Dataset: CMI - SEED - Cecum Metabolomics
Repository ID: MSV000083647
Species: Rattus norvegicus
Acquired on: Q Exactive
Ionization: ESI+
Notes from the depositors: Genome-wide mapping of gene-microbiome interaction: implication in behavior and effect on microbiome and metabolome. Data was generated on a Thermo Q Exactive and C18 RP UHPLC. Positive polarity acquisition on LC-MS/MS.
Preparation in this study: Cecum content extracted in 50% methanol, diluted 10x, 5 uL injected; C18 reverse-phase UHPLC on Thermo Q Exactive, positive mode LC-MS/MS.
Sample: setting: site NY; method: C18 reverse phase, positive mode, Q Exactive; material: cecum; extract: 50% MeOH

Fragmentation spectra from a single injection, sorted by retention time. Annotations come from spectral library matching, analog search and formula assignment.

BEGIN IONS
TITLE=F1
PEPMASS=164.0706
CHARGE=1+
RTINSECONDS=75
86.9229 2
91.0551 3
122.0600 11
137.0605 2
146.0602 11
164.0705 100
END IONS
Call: Ion C9H10NO2+, likely [M+H]+ of C9H9NO2; structure open.
Structure candidates for C9H9NO2 [M+H]+, most likely first: O=C1CCc2cc(O)ccc2N1, p=0.12; 7-Hydroxy-3,4-dihydrocarbostyril, O=C1CCc2ccc(O)cc2N1, p=0.10; 7-amino-4-hydroxy-2,3-dihydroinden-1-one, Nc1ccc(O)c2c1C(=O)CC2, p=0.09; not listed, p=0.69
Assigned peaks: 164.0705 C9H10NO2+ precursor; 146.0602 C9H8NO+ (H2O lost); 137.0605 C8H9O2+ (HCN lost); 122.0600 C7H8NO+ (C2H2O lost); 91.0551 C7H7+ (C2H3NO2 lost)

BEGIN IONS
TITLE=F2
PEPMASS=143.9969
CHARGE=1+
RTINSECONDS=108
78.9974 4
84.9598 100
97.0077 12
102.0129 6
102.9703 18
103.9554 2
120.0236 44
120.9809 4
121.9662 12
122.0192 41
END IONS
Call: No confident match or formula.

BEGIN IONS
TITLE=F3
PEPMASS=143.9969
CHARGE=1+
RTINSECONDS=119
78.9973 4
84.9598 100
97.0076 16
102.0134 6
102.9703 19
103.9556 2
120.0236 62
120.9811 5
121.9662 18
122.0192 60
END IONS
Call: No annotation.

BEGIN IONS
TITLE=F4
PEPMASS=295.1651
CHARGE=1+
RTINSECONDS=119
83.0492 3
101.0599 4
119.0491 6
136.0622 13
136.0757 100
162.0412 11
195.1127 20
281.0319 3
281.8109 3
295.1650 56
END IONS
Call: Ion C15H23N2O4+, likely [M+H]+ of C15H22N2O4; structure open.
Structure candidates for C15H22N2O4 [M+H]+, most likely first: H-Tyr-Leu-OH, CC(C)CC(NC(=O)C(N)Cc1ccc(O)cc1)C(=O)O, p=0.11; H-Tyr-Ile-OH, CCC(C)C(NC(=O)C(N)Cc1ccc(O)cc1)C(=O)O, p=0.04; not listed, p=0.85
Assigned peaks: 295.1650 C15H23N2O4+ precursor; 195.1127 C10H15N2O2+; 136.0757 C8H10NO+; 136.0622 C7H8N2O+•; 119.0491 C8H7O+; 101.0599 C5H9O2+

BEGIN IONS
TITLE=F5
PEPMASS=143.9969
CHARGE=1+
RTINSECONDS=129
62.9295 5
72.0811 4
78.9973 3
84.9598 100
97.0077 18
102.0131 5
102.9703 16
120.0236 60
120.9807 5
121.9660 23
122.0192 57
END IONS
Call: Unassigned.

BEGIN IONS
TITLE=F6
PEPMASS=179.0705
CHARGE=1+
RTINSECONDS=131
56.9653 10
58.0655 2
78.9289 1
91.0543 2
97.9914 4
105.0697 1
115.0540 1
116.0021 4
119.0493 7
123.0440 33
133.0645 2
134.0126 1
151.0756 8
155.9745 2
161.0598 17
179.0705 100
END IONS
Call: Ion C10H11O3+, likely [M+H]+ of C10H10O3; structure open.
Structure candidates for C10H10O3 [M+H]+, most likely first: 5,6-dihydroxy-2-methyl-2,3-dihydroinden-1-one, CC1Cc2cc(O)c(O)cc2C1=O, p=0.17; 3-(3,4-dihydroxyphenyl)-2-methylprop-2-enal, CC(C=O)=Cc1ccc(O)c(O)c1, p=0.04; 6,7-dihydroxy-3,4-dihydro-2H-naphthalen-1-one, O=C1CCCc2cc(O)c(O)cc21, p=0.03; not listed, p=0.76
Assigned peaks: 179.0705 C10H11O3+ precursor; 161.0598 C10H9O2+ (H2O lost); 151.0756 C9H11O2+ (CO lost); 133.0645 C9H9O+ (CH2O2 lost); 123.0440 C7H7O2+ (C3H4O lost); 119.0493 C8H7O+ (C2H4O2 lost); 91.0543 C7H7+ (C3H4O3 lost)

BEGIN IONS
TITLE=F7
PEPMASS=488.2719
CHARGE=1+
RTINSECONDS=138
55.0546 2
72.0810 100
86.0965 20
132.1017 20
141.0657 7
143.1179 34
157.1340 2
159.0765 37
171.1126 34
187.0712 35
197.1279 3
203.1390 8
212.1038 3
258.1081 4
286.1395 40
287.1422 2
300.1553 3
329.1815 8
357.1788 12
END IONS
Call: Ion C21H38N5O8+, likely [M+H]+ of C21H37N5O8; structure open. Class: Carboxylic acids and derivatives.
Structure candidates for C21H37N5O8 [M+H]+, most likely first: CC(C)CC(NC(=O)C(C)NC(=O)C(CC(=O)O)NC(=O)C(C)NC(=O)C(N)C(C)C)C(=O)O (in silico), p=0.10; not listed, p=0.90
Assigned peaks: 329.1815 C14H25N4O5+; 286.1395 C12H20N3O5+; 203.1390 C9H19N2O3+; 187.0712 C7H11N2O4+; 171.1126 C8H15N2O2+; 159.0765 C6H11N2O3+; 143.1179 C7H15N2O+; 141.0657 C6H9N2O2+; 132.1017 C6H14NO2+; 86.0965 C5H12N+; 72.0810 C4H10N+

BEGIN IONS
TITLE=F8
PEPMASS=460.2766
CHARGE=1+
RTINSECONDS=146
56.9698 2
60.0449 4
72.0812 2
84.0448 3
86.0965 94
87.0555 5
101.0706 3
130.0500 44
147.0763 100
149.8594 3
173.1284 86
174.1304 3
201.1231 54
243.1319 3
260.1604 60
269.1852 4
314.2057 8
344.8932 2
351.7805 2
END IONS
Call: Ion C20H38N5O7+, likely [M+H]+ of C20H37N5O7; structure open.
Assigned peaks: 260.1604 C11H22N3O4+; 201.1231 C9H17N2O3+; 173.1284 C8H17N2O2+; 147.0763 C5H11N2O3+; 130.0500 C5H8NO3+; 87.0555 C3H7N2O+; 86.0965 C5H12N+; 60.0449 C2H6NO+

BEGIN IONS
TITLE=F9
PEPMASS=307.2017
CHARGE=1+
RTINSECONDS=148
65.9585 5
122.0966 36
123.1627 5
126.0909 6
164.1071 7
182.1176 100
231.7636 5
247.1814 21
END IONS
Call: Ion formula probably C17H27N2O3+.
Assigned peaks: 247.1814 C15H23N2O+ (C2H4O2 lost); 182.1176 C10H16NO2+; 164.1071 C10H14NO+; 126.0909 C7H12NO+; 122.0966 C8H12N+

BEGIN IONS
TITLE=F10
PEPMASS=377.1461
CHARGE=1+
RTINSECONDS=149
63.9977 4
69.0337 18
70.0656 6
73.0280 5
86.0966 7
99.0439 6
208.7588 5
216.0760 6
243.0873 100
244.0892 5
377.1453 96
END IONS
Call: Tentative: Riboflavin (C17H20N4O6, [M+H]+), Cc1cc2nc3c(=O)[nH]c(=O)nc-3n(CC(O)C(O)C(O)CO)c2cc1C, or a close isomer. Class: Organoheterocyclic compounds / Pteridines and derivatives.
Assigned peaks: 377.1453 C17H21N4O6+ precursor; 216.0760 C11H10N3O2+; 99.0439 C5H7O2+; 73.0280 C3H5O2+; 69.0337 C4H5O+

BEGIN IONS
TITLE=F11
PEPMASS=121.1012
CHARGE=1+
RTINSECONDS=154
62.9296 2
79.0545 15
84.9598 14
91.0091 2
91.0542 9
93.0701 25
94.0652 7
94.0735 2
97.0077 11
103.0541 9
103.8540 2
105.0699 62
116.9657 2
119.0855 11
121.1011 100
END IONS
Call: The ion is C9H13+. Class: Benzene and substituted derivatives.
Assigned peaks: 121.1011 C9H13+ precursor; 105.0699 C8H9+ (CH4 lost); 93.0701 C7H9+ (C2H4 lost); 91.0542 C7H7+ (C2H6 lost); 79.0545 C6H7+ (C3H6 lost)

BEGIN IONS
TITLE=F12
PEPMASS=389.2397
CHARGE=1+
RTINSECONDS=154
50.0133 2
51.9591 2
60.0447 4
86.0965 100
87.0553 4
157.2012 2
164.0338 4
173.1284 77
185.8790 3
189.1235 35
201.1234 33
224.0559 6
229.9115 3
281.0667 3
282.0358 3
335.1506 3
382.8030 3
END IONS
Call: Ion C17H33N4O6+, likely [M+H]+ of C17H32N4O6; structure open. Class: Polypeptides.
Structure candidates for C17H32N4O6 [M+H]+, most likely first: CC(C)CC(NC(=O)C(N)CO)C(=O)NC(CC(C)C)C(=O)NCC(=O)O (in silico), p=0.12; CCC(C)C(NC(=O)C(N)CO)C(=O)NC(CC(C)C)C(=O)NCC(=O)O (in silico), p=0.03; not listed, p=0.85
Assigned peaks: 201.1234 C9H17N2O3+; 189.1235 C8H17N2O3+; 173.1284 C8H17N2O2+; 164.0338 C8H6NO3+; 87.0553 C3H7N2O+; 86.0965 C5H12N+
